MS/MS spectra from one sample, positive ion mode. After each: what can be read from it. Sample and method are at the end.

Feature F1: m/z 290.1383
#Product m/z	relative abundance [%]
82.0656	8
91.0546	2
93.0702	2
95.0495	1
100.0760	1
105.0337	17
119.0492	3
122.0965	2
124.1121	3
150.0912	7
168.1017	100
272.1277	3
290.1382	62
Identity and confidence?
[M+H]+, C16H19NO4, CN1C2CCC1C(C(=O)O)C(OC(=O)c1ccccc1)C2, Benzoylecgonine [level 2]. It comes off at 4.0 min.
Fragment ions: 290.1382 = precursor; 168.1017 = C9H14NO2+; 150.0912 = C9H12NO+; 124.1121 = C8H14N+; 122.0965 = C8H12N+; 119.0492 = C8H7O+; 105.0337 = C7H5O+ benzoyl; 100.0760 = C5H10NO+; 93.0702 = C7H9+; 91.0546 = C7H7+; 82.0656 = C5H8N+

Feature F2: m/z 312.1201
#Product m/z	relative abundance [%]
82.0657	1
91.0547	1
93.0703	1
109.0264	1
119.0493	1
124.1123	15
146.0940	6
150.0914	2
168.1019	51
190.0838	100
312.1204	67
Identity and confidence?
Benzoylecgonine, CN1C2CCC1C(C(=O)O)C(OC(=O)c1ccccc1)C2; C16H19NO4, [M+Na]+. No standard was run. It comes off at 4.0 min.
Chance of each structure for C16H19NO4 [M+Na]+: Benzoylecgonine, CN1C2CCC1C(C(=O)O)C(OC(=O)c1ccccc1)C2, p=0.93; other, p=0.07
Fragment ions: 312.1204 = precursor; 190.0838 = C9H13NNaO2+; 168.1019 = C9H14NO2+; 146.0940 = C8H13NNa+; 124.1123 = C8H14N+

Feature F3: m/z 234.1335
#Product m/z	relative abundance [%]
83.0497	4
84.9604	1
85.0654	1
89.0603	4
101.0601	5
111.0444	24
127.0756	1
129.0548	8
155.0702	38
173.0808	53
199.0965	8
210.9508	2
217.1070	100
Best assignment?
The ion is C10H20NO5+. It comes off at 4.5 min.
Fragment ions: 217.1070 = C10H17O5+ (loss of NH3); 199.0965 = C10H15O4+ (loss of H2O + NH3); 173.0808 = C8H13O4+ (loss of C2H7NO); 155.0702 = C8H11O3+ (loss of C2H9NO2); 129.0548 = C6H9O3+; 111.0444 = C6H7O2+; 101.0601 = C5H9O2+; 83.0497 = C5H7O+

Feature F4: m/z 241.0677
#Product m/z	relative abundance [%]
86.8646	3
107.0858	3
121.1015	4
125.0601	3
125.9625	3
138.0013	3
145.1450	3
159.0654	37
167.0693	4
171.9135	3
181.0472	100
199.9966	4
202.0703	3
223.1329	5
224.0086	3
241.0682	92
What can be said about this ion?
triacetin, CC(=O)OCC(COC(C)=O)OC(C)=O; C9H14O6, [M+Na]+. No standard was run. Class: Glycerolipids. It comes off at 5.0 min.
Chance of each structure for C9H14O6 [M+Na]+: triacetin, CC(=O)OCC(COC(C)=O)OC(C)=O, p=0.91; other, p=0.09
Fragment ions: 241.0682 = precursor; 181.0472 = C7H10NaO4+ (loss of C2H4O2); 159.0654 = C7H11O4+ (loss of C2H3NaO2)

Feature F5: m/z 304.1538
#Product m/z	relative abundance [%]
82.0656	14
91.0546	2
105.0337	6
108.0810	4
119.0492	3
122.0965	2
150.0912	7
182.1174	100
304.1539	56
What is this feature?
Level 2: Cocaine | C17H21NO4 | [M+H]+ | COC(=O)C1C(OC(=O)c2ccccc2)CC2CCC1N2C. It comes off at 5.0 min.
Fragment ions: 304.1539 = precursor; 182.1174 = C10H16NO2+; 150.0912 = C9H12NO+; 122.0965 = C8H12N+; 119.0492 = C8H7O+; 108.0810 = C7H10N+; 105.0337 = C7H5O+ benzoyl; 91.0546 = C7H7+; 82.0656 = C5H8N+

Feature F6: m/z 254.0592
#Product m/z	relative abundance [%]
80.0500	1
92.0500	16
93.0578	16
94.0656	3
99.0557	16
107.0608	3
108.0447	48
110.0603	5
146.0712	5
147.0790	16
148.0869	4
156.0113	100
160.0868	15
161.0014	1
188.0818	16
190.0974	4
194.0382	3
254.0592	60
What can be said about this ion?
The ion is C10H12N3O3S+. Class: Benzene and substituted derivatives. It comes off at 5.2 min.
Fragment ions: 254.0592 = precursor; 188.0818 = C10H10N3O+ (loss of H2O2S); 160.0868 = C9H10N3+ (loss of CH2O3S); 156.0113 = C6H6NO2S+ (loss of C4H6N2O); 147.0790 = C8H9N3+•; 146.0712 = C8H8N3+; 110.0603 = C6H8NO+; 108.0447 = C6H6NO+; 99.0557 = C4H7N2O+; 93.0578 = C6H7N+•; 92.0500 = C6H6N+

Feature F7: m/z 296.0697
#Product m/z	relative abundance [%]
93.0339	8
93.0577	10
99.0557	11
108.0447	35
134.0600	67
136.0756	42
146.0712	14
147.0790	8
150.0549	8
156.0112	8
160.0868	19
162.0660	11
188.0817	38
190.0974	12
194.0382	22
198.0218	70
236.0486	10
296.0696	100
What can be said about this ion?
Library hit: Acetyl-sulfamethoxazole; C12H13N3O4S; [M+H]+; CC(=O)Nc1ccc(S(=O)(=O)Nc2cc(C)on2)cc1. It comes off at 5.6 min.
Fragment ions: 296.0696 = precursor; 236.0486 = C10H10N3O2S+ (loss of C2H4O2); 198.0218 = C8H8NO3S+ (loss of C4H6N2O); 194.0382 = C8H8N3OS+; 190.0974 = C10H12N3O+; 188.0817 = C10H10N3O+; 162.0660 = C8H8N3O+; 160.0868 = C9H10N3+; 156.0112 = C6H6NO2S+; 150.0549 = C8H8NO2+; 147.0790 = C8H9N3+•; 146.0712 = C8H8N3+; 136.0756 = C8H10NO+; 134.0600 = C8H8NO+; 108.0447 = C6H6NO+; 99.0557 = C4H7N2O+; 93.0577 = C6H7N+•; 93.0339 = C6H5O+

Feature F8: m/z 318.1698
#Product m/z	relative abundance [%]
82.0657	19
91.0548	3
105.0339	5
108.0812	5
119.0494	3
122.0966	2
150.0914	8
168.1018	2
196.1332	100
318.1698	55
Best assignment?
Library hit: cocaethylene; C18H23NO4; [M+H]+; c1ccccc1C(=O)OC1CC2CCC(C1C(=O)OCC)N2C. It comes off at 5.7 min.
Fragment ions: 318.1698 = precursor; 196.1332 = C11H18NO2+; 168.1018 = C9H14NO2+; 150.0914 = C9H12NO+; 122.0966 = C8H12N+; 119.0494 = C8H7O+; 108.0812 = C7H10N+; 105.0339 = C7H5O+ benzoyl; 91.0548 = C7H7+; 82.0657 = C5H8N+

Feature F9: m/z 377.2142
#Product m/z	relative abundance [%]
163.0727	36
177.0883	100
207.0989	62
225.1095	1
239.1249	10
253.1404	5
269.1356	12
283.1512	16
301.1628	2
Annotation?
Level 2: C14H28N6O6 | [M+H]+ | COCN(CO)c1nc(N(COC)COC)nc(N(COC)COC)n1 Stereochemistry is not determined. It comes off at 5.9 min.
Fragment ions: 301.1628 = C11H21N6O4+ (loss of C3H8O2); 283.1512 = C11H19N6O3+ (loss of C3H10O3); 253.1404 = C9H21N2O6+; 239.1249 = C8H19N2O6+; 225.1095 = C7H17N2O6+

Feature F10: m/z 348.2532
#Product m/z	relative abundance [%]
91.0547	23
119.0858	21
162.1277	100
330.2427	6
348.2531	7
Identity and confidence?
The ion is C21H34NO3+. It comes off at 6.4 min.
Fragment ions: 348.2531 = precursor; 330.2427 = C21H32NO2+ (loss of H2O); 162.1277 = C11H16N+; 119.0858 = C9H11+; 91.0547 = C7H7+

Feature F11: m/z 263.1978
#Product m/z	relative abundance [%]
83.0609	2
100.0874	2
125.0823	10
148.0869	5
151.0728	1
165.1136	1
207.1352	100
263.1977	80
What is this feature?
C13H23N6+; most likely C13H22N6 as [M+H]+. No structure assigned. It comes off at 6.4 min.
Chance of each structure for C13H22N6 [M+H]+: CC(C)(C)Nc1nc(NC2CC2)nc(NC2CC2)n1 (in silico), p=0.16; C=CCNc1nc(NCC=C)nc(NC(C)(C)C)n1 (in silico), p=0.03; other, p=0.81
Fragment ions: 263.1977 = precursor; 207.1352 = C9H15N6+ (loss of C4H8); 148.0869 = C8H10N3+; 125.0823 = C5H9N4+

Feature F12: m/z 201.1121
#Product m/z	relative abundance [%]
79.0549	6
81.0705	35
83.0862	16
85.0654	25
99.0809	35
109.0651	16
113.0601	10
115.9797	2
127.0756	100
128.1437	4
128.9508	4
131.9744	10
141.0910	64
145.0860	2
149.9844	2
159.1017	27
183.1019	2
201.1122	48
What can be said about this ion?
The ion is C10H17O4+. It comes off at 6.9 min.
Fragment ions: 201.1122 = precursor; 159.1017 = C8H15O3+ (loss of C2H2O); 141.0910 = C8H13O2+ (loss of C2H4O2); 127.0756 = C7H11O2+ (loss of C3H6O2); 113.0601 = C6H9O2+ (loss of C4H8O2); 109.0651 = C7H9O+ (loss of C3H8O3); 99.0809 = C6H11O+; 85.0654 = C5H9O+; 83.0862 = C6H11+; 81.0705 = C6H9+; 79.0549 = C6H7+

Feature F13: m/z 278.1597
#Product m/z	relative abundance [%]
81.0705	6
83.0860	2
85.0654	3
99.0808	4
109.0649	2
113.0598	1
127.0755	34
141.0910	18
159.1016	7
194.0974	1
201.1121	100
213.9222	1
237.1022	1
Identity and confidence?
The ion is C12H24NO6+. It comes off at 6.9 min.
Fragment ions: 201.1121 = C10H17O4+ (loss of C2H7NO2); 159.1016 = C8H15O3+; 141.0910 = C8H13O2+; 127.0755 = C7H11O2+; 99.0808 = C6H11O+; 81.0705 = C6H9+

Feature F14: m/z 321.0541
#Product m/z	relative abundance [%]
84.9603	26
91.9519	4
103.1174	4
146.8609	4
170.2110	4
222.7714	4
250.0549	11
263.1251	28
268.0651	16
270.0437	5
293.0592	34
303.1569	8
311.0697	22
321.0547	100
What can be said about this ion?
Not annotated. It comes off at 7.0 min.

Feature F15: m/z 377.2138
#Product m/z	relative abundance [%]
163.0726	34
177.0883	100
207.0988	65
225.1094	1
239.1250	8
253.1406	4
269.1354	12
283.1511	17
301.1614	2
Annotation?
C14H28N6O6, [M+H]+, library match (level 2). SMILES COCN(CO)c1nc(N(COC)COC)nc(N(COC)COC)n1. It comes off at 7.0 min.
Fragment ions: 283.1511 = C11H19N6O3+ (loss of C3H10O3); 253.1406 = C9H21N2O6+; 239.1250 = C8H19N2O6+; 225.1094 = C7H17N2O6+

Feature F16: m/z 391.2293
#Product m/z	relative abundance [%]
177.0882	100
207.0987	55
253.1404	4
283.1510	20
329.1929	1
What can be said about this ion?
Level 2: Hexa(methoxymethyl)melamine | C15H30N6O6 | [M+H]+ | COCN(COC)c1nc(N(COC)COC)nc(N(COC)COC)n1. It comes off at 7.0 min.
Fragment ions: 329.1929 = C13H25N6O4+ (loss of C2H6O2); 253.1404 = C9H21N2O6+

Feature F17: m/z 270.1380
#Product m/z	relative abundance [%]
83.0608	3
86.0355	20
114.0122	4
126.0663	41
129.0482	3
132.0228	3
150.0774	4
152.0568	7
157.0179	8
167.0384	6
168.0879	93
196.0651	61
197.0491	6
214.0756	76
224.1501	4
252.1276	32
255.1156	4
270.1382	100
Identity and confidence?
C11H20N5OS+; most likely C11H19N5OS as [M+H]+. No structure assigned. Class: Triazines. It comes off at 7.0 min.
Chance of each structure for C11H19N5OS [M+H]+: CS(=O)c1nc(NC2CC2)nc(NC(C)(C)C)n1, p=0.49; other, p=0.51
Fragment ions: 270.1382 = precursor; 252.1276 = C11H18N5S+ (loss of H2O); 214.0756 = C7H12N5OS+ (loss of C4H8); 197.0491 = C7H9N4OS+ (loss of C4H11N); 196.0651 = C7H10N5S+ (loss of C4H10O); 168.0879 = C6H10N5O+; 167.0384 = C6H7N4S+; 157.0179 = C4H5N4OS+; 152.0568 = C5H6N5O+; 150.0774 = C6H8N5+; 126.0663 = C5H8N3O+; 114.0122 = C3H4N3S+

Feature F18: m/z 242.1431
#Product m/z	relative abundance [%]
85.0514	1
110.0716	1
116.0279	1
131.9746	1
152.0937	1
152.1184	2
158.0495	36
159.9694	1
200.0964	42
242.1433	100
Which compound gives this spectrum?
[M+H]+, C10H19N5S, CSc1nc(NC(C)C)nc(NC(C)C)n1, Prometryn [level 2]. It comes off at 7.2 min.
Fragment ions: 242.1433 = precursor; 200.0964 = C7H14N5S+ (loss of C3H6); 152.1184 = C8H14N3+ (loss of C2H6N2S); 116.0279 = C3H6N3S+; 110.0716 = C5H8N3+

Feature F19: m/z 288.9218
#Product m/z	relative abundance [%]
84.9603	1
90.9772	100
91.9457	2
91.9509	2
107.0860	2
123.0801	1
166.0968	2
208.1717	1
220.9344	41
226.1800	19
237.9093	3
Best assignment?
No annotation. It comes off at 7.4 min.

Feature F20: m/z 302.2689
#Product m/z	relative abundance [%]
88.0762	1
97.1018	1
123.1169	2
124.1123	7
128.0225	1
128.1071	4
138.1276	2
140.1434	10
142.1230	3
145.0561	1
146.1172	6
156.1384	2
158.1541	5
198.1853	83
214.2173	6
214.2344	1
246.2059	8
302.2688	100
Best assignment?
The ion is C17H36NO3+. It comes off at 8.0 min.
Fragment ions: 302.2688 = precursor; 214.2173 = C13H28NO+ (loss of C4H8O2); 198.1853 = C12H24NO+; 158.1541 = C9H20NO+; 146.1172 = C7H16NO2+; 140.1434 = C9H18N+; 128.1071 = C7H14NO+; 124.1123 = C8H14N+

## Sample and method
MS platform: Q Exactive
Material: 25 xenobiotic standards
Run type: standard
Project: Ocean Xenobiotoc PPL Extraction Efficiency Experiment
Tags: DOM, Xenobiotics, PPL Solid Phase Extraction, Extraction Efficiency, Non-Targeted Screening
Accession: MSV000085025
